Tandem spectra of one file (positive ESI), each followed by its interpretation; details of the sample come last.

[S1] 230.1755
71.050 : 14 = C4H7O+
79.054 : 15 = C6H7+
81.070 : 21 = C6H9+
86.097 : 21 = C5H12N+
93.070 : 16 = C7H9+
95.086 : 12 = C7H11+
97.101 : 14 = C7H13+
99.044 : 69 = C5H7O2+
105.070 : 100 = C8H9+
107.086 : 56 = C8H11+
121.101 : 24 = C9H13+
125.060 : 11 = C7H9O2+
125.096 : 44 = C8H13O+
131.086 : 15 = C10H11+
135.081 : 18 = C9H11O+
149.096 : 49 = C10H13O+
153.091 : 17 = C9H13O2+
167.107 : 22 = C10H15O2+
177.092 : 14
195.102 : 20
203.059 : 10
213.112 : 39
ID: Composition C12H24NO3+; not identified further. Observed at 2.0 min.

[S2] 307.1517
59.050 : 17 = C3H7O+
69.034 : 5 = C4H5O+
83.049 : 4 = C5H7O+
85.029 : 21 = C4H5O2+
97.029 : 5 = C5H5O2+
99.044 : 14 = C5H7O2+
101.060 : 4 = C5H9O2+
103.039 : 26 = C4H7O3+
109.029 : 5 = C6H5O2+
109.065 : 6 = C7H9O+
123.081 : 5 = C8H11O+
125.096 : 5 = C8H13O+
127.039 : 32 = C6H7O3+
145.050 : 7 = C6H9O4+
149.096 : 6 = C10H13O+
181.050 : 6 = C9H9O4+
207.138 : 8 = C13H19O2+
225.149 : 6 = C13H21O3+
243.161 : 5
267.157 : 5
289.141 : 4 = C15H22NaO4+
307.151 : 100 = C15H24NaO5+ precursor
ID: C15H24NaO5+; most likely C15H24O5 as [M+Na]+. No structure assigned. Observed at 2.0 min.

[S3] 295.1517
59.050 : 7 = C3H7O+
71.049 : 5 = C4H7O+
93.070 : 5 = C7H9+
95.086 : 5 = C7H11+
107.086 : 4 = C8H11+
109.065 : 4 = C7H9O+
117.091 : 4 = C6H13O2+
121.101 : 6 = C9H13+
125.060 : 8 = C7H9O2+
125.097 : 4 = C8H13O+
127.112 : 4 = C8H15O+
139.112 : 7 = C9H15O+
149.096 : 5 = C10H13O+
151.039 : 12 = C8H7O3+
181.050 : 4
185.118 : 5 = C10H17O3+
189.091 : 4 = C12H13O2+
209.118 : 17 = C12H17O3+
237.110 : 7 = C11H18NaO4+
259.153 : 9
277.144 : 4
295.151 : 100 = C14H24NaO5+ precursor
ID: Composition C14H24NaO5+; not identified further. This ion alone may not settle the call. Observed at 2.1 min.

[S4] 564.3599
87.044 : 9 = C4H7O2+
89.060 : 100 = C4H9O2+ (*CCOCCO)
90.063 : 4
133.086 : 60 = C6H13O3+ (*CCOCCOCCO)
177.112 : 16 = C8H17O4+ (*CCOCCOCCOCCO)
ID: [M+NH4]+ of dodecaethylene glycol (C24H50O13); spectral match. OCCOCCOCCOCCOCCOCCOCCOCCOCCOCCOCCOCCO. Class: Organic oxygen compounds / Organooxygen compounds. Observed at 2.1 min.

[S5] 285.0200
92.050 : 16 = C6H6N+
108.045 : 33 = C6H6NO+
123.081 : 6
141.091 : 14
156.012 : 100 = C6H6NO2S+
157.015 : 7
285.021 : 13 = C10H10ClN4O2S+ precursor
ID: [M+H]+, C10H9ClN4O2S, Nc1ccc(S(=O)(=O)Nc2ccc(Cl)nn2)cc1, Sulfachloropyridazine [level 2] Alternative with the same formula: Sulfaclozine (Nc1ccc(S(=O)(=O)Nc2cncc(Cl)n2)cc1). Belongs to Benzene and substituted derivatives. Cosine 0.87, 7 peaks. Observed at 2.1 min.

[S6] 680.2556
137.060 : 23 = C8H9O2+
151.039 : 11 = C8H7O3+
167.070 : 4 = C9H11O3+
181.050 : 100 = C9H9O4+
182.053 : 8
199.060 : 9 = C9H11O5+
325.092 : 7 = C15H17O8+
343.104 : 6 = C15H19O9+
ID: C32H42NO15+; most likely C32H38O15 as [M+NH4]+. No structure assigned. Observed at 2.1 min.

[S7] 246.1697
55.055 : 17 = C4H7+
57.034 : 13 = C3H5O+
67.055 : 13 = C5H7+
81.070 : 10 = C6H9+
83.086 : 22 = C6H11+
95.086 : 20 = C7H11+
97.101 : 73 = C7H13+
98.105 : 8
107.086 : 20 = C8H11+
123.080 : 10 = C8H11O+
125.060 : 23 = C7H9O2+
125.096 : 86 = C8H13O+
126.100 : 11
135.081 : 9 = C9H11O+
165.128 : 12 = C11H17O+
171.102 : 14 = C9H15O3+
189.112 : 65 = C9H17O4+
190.116 : 10
193.122 : 43 = C12H17O2+
211.133 : 100 = C12H19O3+
212.136 : 15
227.128 : 17
ID: C12H24NO4+; most likely C12H20O4 as [M+NH4]+. No structure assigned. Observed at 2.1 min.

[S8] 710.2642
137.060 : 16 = C8H9O2+
167.071 : 20 = C9H11O3+
181.050 : 100 = C9H9O4+
182.053 : 9
199.060 : 11 = C9H11O5+
303.123 : 4 = C17H19O5+
325.092 : 5 = C15H17O8+
343.103 : 6 = C15H19O9+
ID: C33H44NO16+; most likely C33H40O16 as [M+NH4]+. No structure assigned. Likely class: Tannins. Observed at 2.1 min.

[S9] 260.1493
71.050 : 7 = C4H7O+
95.086 : 7 = C7H11+
99.044 : 23 = C5H7O2+
107.086 : 9 = C8H11+
119.086 : 17 = C9H11+
123.081 : 29 = C8H11O+
125.096 : 22 = C8H13O+
127.076 : 7 = C7H11O2+
137.096 : 9 = C9H13O+
143.107 : 63 = C8H15O2+
147.081 : 11 = C10H11O+
155.107 : 8 = C9H15O2+
161.096 : 6 = C11H13O+
165.091 : 30 = C10H13O2+
179.107 : 7 = C11H15O2+
181.050 : 14
183.102 : 100 = C10H15O3+
184.105 : 13
207.102 : 27 = C12H15O3+
207.138 : 13
225.113 : 8 = C12H17O4+
243.123 : 27 = C12H19O5+
ID: C12H22NO5+; most likely C12H18O5 as [M+NH4]+. No structure assigned. Observed at 2.1 min.
Ranked candidates for C12H18O5 [M+NH4]+: [(5R,10S)-10-methyl-2,7-dioxooxecan-5-yl] acetate, CC(=O)OC1CCC(=O)OC(C)CCC(=O)C1, p=13%; none of these, p=87%

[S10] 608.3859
87.044 : 13 = C4H7O2+
89.060 : 100 = C4H9O2+
133.086 : 55 = C6H13O3+
177.112 : 14 = C8H17O4+
ID: C26H54O14, [M+NH4]+: HO-PEG13-OH or an isomer (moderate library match). OCCOCCOCCOCCOCCOCCOCCOCCOCCOCCOCCOCCOCCO. Observed at 2.1 min.

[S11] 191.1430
69.070 : 11 = C5H9+
81.070 : 12 = C6H9+
93.070 : 16 = C7H9+
95.086 : 15 = C7H11+
105.070 : 31 = C8H9+
107.086 : 27 = C8H11+
109.101 : 23 = C8H13+
119.086 : 22 = C9H11+
121.101 : 18 = C9H13+
131.086 : 38 = C10H11+
133.101 : 100 = C10H13+
134.105 : 14
135.081 : 39 = C9H11O+
145.102 : 29 = C11H13+
147.117 : 14 = C11H15+
149.096 : 25 = C10H13O+
149.133 : 21 = C11H17+
163.112 : 13 = C11H15O+
167.977 : 14
173.133 : 64 = C13H17+
174.136 : 13
191.143 : 94 = C13H19O+ precursor
ID: Composition C13H19O+; not identified further. Observed at 2.1 min.

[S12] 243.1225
81.070 : 42 = C6H9+
95.049 : 36 = C6H7O+
95.086 : 39 = C7H11+
97.065 : 37 = C6H9O+
99.044 : 45 = C5H7O2+
101.060 : 46 = C5H9O2+
107.086 : 30 = C8H11+
111.081 : 41 = C7H11O+
119.086 : 37 = C9H11+
133.101 : 65 = C10H13+
149.096 : 32 = C10H13O+
161.096 : 100 = C11H13O+
179.107 : 58 = C11H15O2+
183.102 : 50 = C10H15O3+
189.091 : 40 = C12H13O2+
191.107 : 31
197.012 : 42
197.117 : 32 = C11H17O3+
207.102 : 37 = C12H15O3+
207.138 : 39
225.113 : 35 = C12H17O4+
243.123 : 92 = C12H19O5+ precursor
ID: Composition C12H19O5+; not identified further. Co-elutes with S9, which gives this ion as a fragment: possibly formed in the source. Observed at 2.1 min.

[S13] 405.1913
107.049 : 6 = C7H7O+
131.049 : 6 = C9H7O+
133.065 : 4 = C9H9O+
161.060 : 8 = C10H9O2+
163.076 : 19 = C10H11O2+
167.071 : 100 = C9H11O3+
168.074 : 10
181.086 : 6 = C10H13O3+
193.086 : 23 = C11H13O3+
ID: Composition C22H29O7+; not identified further. Observed at 2.2 min.

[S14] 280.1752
55.055 : 7 = C4H7+
67.055 : 5 = C5H7+
83.086 : 9 = C6H11+
97.101 : 39 = C7H13+
107.086 : 9 = C8H11+
125.096 : 61 = C8H13O+
126.100 : 6
135.081 : 6 = C9H11O+
143.107 : 4 = C8H15O2+
153.091 : 5 = C9H13O2+
171.102 : 18 = C9H15O3+
189.112 : 67 = C9H17O4+
190.116 : 7
227.128 : 100 = C12H19O4+
228.132 : 15
245.139 : 79 = C12H21O5+
246.142 : 12
ID: C12H26NO6+; most likely C12H22O6 as [M+NH4]+. No structure assigned. Observed at 2.2 min.

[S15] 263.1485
55.055 : 16 = C4H7+
67.055 : 11 = C5H7+
83.086 : 19 = C6H11+
85.065 : 9
97.101 : 71 = C7H13+
99.044 : 11
107.086 : 19 = C8H11+
123.081 : 7
125.096 : 100 = C8H13O+
126.100 : 10
135.081 : 10 = C9H11O+
151.112 : 8
153.091 : 11 = C9H13O2+
171.102 : 17 = C9H15O3+
189.112 : 73 = C9H17O4+
190.116 : 8
209.154 : 27
227.128 : 77 = C12H19O4+
227.162 : 16
228.132 : 11
245.138 : 45 = C12H21O5+
246.142 : 7
ID: [M+H]+ of C12H22O6. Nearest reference: MG 9:1;O2; the fit is partial. Only the carbons, unsaturation and extra oxygens of the chain are known. Belongs to monoacylglycerol. Observed at 2.2 min.

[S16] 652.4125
87.044 : 14 = C4H7O2+
89.060 : 100 = C4H9O2+
133.086 : 60 = C6H13O3+
177.112 : 16 = C8H17O4+
ID: C28H58O15, [M+NH4]+: HO-PEG14-OH or an isomer (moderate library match). OCCOCCOCCOCCOCCOCCOCCOCCOCCOCCOCCOCCOCCOCCO. Observed at 2.2 min.

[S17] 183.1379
71.050 : 35 = C4H7O+
81.070 : 16 = C6H9+
89.060 : 30
93.070 : 6 = C7H9+
95.049 : 7 = C6H7O+
95.086 : 76 = C7H11+
96.089 : 6
97.065 : 6 = C6H9O+
107.086 : 9 = C8H11+
113.964 : 9
121.101 : 9 = C9H13+
123.081 : 13 = C8H11O+
123.117 : 100 = C9H15+
124.120 : 11
125.060 : 9 = C7H9O2+
125.096 : 32 = C8H13O+
137.096 : 7 = C9H13O+
141.128 : 37 = C9H17O+
151.070 : 12
165.091 : 9
165.128 : 9 = C11H17O+
183.138 : 9 = C11H19O2+ precursor
ID: Composition C11H19O2+; not identified further. Observed at 2.2 min.

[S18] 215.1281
79.054 : 6 = C6H7+
81.070 : 9 = C6H9+
91.054 : 4 = C7H7+
95.086 : 17 = C7H11+
105.070 : 24 = C8H9+
107.086 : 4 = C8H11+
109.101 : 6 = C8H13+
123.081 : 100 = C8H11O+
124.084 : 9
133.065 : 7 = C9H9O+
133.101 : 19 = C10H13+
151.076 : 100 = C9H11O2+
151.112 : 11 = C10H15O+
152.079 : 11
169.086 : 4 = C9H13O3+
197.117 : 7 = C11H17O3+
215.128 : 7 = C11H19O4+ precursor
ID: Composition C11H19O4+; not identified further. Observed at 2.2 min.

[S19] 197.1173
67.055 : 6 = C5H7+
79.055 : 7 = C6H7+
81.070 : 7 = C6H9+
91.054 : 5 = C7H7+
95.086 : 21 = C7H11+
105.070 : 29 = C8H9+
107.086 : 6 = C8H11+
109.101 : 8 = C8H13+
123.081 : 100 = C8H11O+
124.084 : 9
133.065 : 6 = C9H9O+
133.101 : 14 = C10H13+
137.096 : 5 = C9H13O+
151.076 : 63 = C9H11O2+
151.112 : 8 = C10H15O+
152.079 : 7
179.107 : 6 = C11H15O2+
197.117 : 4 = C11H17O3+ precursor
ID: Composition C11H17O3+; not identified further. Observed at 2.2 min.

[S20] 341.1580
71.049 : 2 = C4H7O+
93.070 : 2 = C7H9+
95.049 : 2 = C6H7O+
97.065 : 2 = C6H9O+
99.044 : 5 = C5H7O2+
107.086 : 2 = C8H11+
109.065 : 3 = C7H9O+
111.081 : 3 = C7H11O+
123.081 : 3 = C8H11O+
125.096 : 2 = C8H13O+
127.076 : 2 = C7H11O2+
135.081 : 2 = C9H11O+
137.060 : 3 = C8H9O2+
139.075 : 2 = C8H11O2+
141.091 : 2 = C8H13O2+
149.096 : 2 = C10H13O+
153.091 : 2 = C9H13O2+
183.102 : 2 = C10H15O3+
267.157 : 4 = C13H24NaO4+
305.175 : 3
323.185 : 2
341.158 : 100 = C15H26NaO7+ precursor
ID: Composition C15H26NaO7+; not identified further. This ion alone may not settle the call. Observed at 2.2 min.

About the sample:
Source: Homo sapiens
Acquired on: Q Exactive
Material: arm skin swab
Extract: ethanol-water (9:1)
Time: day 4
Method: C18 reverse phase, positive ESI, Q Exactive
